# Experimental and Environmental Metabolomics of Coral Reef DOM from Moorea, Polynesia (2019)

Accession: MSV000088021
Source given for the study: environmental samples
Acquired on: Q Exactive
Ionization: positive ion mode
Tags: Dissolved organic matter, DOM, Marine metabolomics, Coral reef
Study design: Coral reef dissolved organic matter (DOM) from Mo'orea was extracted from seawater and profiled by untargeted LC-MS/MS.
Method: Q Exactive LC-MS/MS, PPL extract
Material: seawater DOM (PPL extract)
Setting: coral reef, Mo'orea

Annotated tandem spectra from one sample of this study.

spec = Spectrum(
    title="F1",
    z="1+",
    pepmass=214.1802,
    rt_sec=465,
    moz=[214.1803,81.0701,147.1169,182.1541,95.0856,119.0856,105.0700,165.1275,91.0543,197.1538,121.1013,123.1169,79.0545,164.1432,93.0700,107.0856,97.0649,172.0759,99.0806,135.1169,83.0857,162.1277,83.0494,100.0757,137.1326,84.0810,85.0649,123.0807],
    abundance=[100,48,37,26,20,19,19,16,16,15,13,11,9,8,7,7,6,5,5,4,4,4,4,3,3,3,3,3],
    ann=["precursor","C6H9+","C11H15+ loss of CH9NO2","C11H20NO+ loss of CH4O","C7H11+","C9H11+ loss of C3H13NO2","C8H9+","C11H17O+ loss of CH7NO","C7H7+","C12H21O2+ loss of NH3","C9H13+ loss of C3H11NO2","C9H15+ loss of C3H9NO2","C6H7+","C11H18N+ loss of CH6O2","C7H9+","C8H11+","C6H9O+","","C6H11O+","C10H15+ loss of C2H9NO2","C6H11+","C11H16N+ loss of CH8O2","C5H7O+","C5H10NO+","C10H17+ loss of C2H7NO2","C5H10N+","C5H9O+",""]
)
Ion formula C12H24NO2+; adduct and structure open. Estimated probability 1.00.

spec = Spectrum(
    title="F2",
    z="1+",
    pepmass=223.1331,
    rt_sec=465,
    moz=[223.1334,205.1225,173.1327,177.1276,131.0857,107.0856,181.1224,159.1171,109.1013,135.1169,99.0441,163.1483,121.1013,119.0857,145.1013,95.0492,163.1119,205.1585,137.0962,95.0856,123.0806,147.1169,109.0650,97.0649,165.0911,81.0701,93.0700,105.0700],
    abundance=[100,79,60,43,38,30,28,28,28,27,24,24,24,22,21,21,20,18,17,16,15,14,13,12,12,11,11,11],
    ann=["precursor","C13H17O2+ loss of H2O","","C12H17O+ loss of CH2O2","C10H11+ loss of C3H8O3","C8H11+","C11H17O2+ loss of C2H2O","C12H15+ loss of CH2O2 + H2O","C8H13+","C10H15+ loss of C3H4O3","C5H7O2+","","C9H13+","C9H11+","C11H13+ loss of C2H6O3","C6H7O+","C11H15O+ loss of C2H4O2","","C9H13O+ loss of C4H6O2","C7H11+","C8H11O+","C11H15+ loss of C2H4O3","C7H9O+","C6H9O+","C10H13O2+ loss of C3H6O","C6H9+","C7H9+","C8H9+"]
)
Ion formula C13H19O3+; adduct and structure open. Estimated probability 1.00.

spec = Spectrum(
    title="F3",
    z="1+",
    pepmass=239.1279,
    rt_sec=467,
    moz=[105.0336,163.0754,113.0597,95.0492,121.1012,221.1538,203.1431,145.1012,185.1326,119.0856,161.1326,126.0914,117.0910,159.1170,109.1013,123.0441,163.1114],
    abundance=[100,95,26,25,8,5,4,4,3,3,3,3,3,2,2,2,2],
    ann=["C7H5O+","C10H11O2+ loss of C3H8O2","C6H9O2+","C6H7O+","C9H13+","","","","","","","","","","","",""]
)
Ion C13H19O4+, likely [M+H]+ of C13H18O4; structure open. Class: Benzene and substituted derivatives. Estimated probability 0.99.

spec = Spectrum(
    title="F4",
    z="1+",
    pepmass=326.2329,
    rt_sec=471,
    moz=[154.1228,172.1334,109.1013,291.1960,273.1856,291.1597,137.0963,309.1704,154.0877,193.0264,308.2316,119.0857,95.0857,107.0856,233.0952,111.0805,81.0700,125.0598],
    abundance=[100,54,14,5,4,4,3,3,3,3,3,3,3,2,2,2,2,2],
    ann=["C9H16NO+","C9H18NO2+","C8H13+","C18H27O3+ loss of H2O + NH3","C18H25O2+ loss of 2 H2O + NH3","","","","","","","","","","","","",""]
)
Ion formula C18H32NO4+; adduct and structure open. Estimated probability 1.00.

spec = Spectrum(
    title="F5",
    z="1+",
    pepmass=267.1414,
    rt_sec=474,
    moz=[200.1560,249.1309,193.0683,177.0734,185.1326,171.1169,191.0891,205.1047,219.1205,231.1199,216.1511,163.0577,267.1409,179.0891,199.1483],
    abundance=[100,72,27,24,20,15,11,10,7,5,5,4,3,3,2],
    ann=["C15H20+•","C15H21OS+ loss of H2O","C11H13OS+ loss of C4H10O","C11H13S+ loss of C4H10O2","C14H17+ loss of CH6O2S","C13H15+ loss of C2H8O2S","C12H15S+ loss of C3H8O2","C13H17S+ loss of C2H6O2","C14H19S+ loss of CH4O2","C15H19S+ loss of 2 H2O","","C10H11S+","precursor","",""]
)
Ion formula C15H23O2S+; adduct and structure open. Estimated probability 0.97.
